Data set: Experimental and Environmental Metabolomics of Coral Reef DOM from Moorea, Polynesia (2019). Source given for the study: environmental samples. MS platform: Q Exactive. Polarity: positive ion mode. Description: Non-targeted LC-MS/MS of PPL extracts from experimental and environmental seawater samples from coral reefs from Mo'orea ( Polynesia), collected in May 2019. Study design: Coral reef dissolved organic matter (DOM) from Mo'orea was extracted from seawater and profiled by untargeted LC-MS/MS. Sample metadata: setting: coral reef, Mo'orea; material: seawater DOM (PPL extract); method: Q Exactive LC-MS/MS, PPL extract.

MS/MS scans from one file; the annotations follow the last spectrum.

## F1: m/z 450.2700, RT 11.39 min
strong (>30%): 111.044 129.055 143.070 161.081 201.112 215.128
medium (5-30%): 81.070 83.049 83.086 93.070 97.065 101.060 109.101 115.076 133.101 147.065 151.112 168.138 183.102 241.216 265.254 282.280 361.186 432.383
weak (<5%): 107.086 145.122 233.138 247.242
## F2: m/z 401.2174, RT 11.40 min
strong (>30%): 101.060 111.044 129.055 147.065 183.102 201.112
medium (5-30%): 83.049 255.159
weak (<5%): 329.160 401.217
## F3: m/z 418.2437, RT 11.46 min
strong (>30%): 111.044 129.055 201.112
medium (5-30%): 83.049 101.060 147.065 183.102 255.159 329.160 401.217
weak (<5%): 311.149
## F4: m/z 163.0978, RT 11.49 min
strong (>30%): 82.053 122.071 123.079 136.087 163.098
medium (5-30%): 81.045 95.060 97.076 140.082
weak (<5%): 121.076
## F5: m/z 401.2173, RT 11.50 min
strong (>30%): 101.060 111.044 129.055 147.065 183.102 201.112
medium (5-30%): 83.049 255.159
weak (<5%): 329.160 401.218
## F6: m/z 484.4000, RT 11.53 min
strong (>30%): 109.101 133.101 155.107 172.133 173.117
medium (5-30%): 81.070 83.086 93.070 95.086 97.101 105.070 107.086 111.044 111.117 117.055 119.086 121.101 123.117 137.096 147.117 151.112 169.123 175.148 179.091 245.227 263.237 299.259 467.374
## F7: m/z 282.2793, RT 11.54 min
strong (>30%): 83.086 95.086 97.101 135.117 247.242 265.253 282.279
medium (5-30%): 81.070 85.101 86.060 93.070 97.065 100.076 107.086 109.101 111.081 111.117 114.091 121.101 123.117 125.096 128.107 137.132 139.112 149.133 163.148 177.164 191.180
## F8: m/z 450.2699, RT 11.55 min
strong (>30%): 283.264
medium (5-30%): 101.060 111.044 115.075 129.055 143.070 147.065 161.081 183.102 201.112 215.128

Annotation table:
F1 (450.2700): The ion is C21H40NO9+.
F2 (401.2174): The ion is C20H33O8+. Likely class: Carboxylic acids and derivatives.
F3 (418.2437): The precursor loses H3N (ammonia) to 401.217. Tentative: (AA-BD)2 cylic (C20H32O8, [M+NH4]+), O=C1CCCCC(=O)OCCCCOC(=O)CCCCC(=O)OCCCCO1, or a close isomer.
F4 (163.0978): The ion is C8H11N4+.
F5 (401.2173): The ion is C20H33O8+. Likely class: Carboxylic acids and derivatives. May be an in-source fragment.
F6 (484.4000): Best ion formula, uncertain: C28H54NO5+.
F7 (282.2793): Assigned ions: 265.253 C18H33O+, 247.242 C18H31+, 135.117 C10H15+, 97.101 C7H13+, 95.086 C7H11+, 83.086 C6H11+. The ion is C18H36NO+. Likely class: Fatty Acyls. May be an in-source fragment.
F8 (450.2699): Fragments: 283.264 C18H35O2+, 215.128 C11H19O4+, 201.112 C10H17O4+, 161.081 C7H13O4+, 143.070 C7H11O3+, 111.044 C6H7O2+. Ion C21H40NO9+, likely [M+NH4]+ of C21H36O9; structure open.
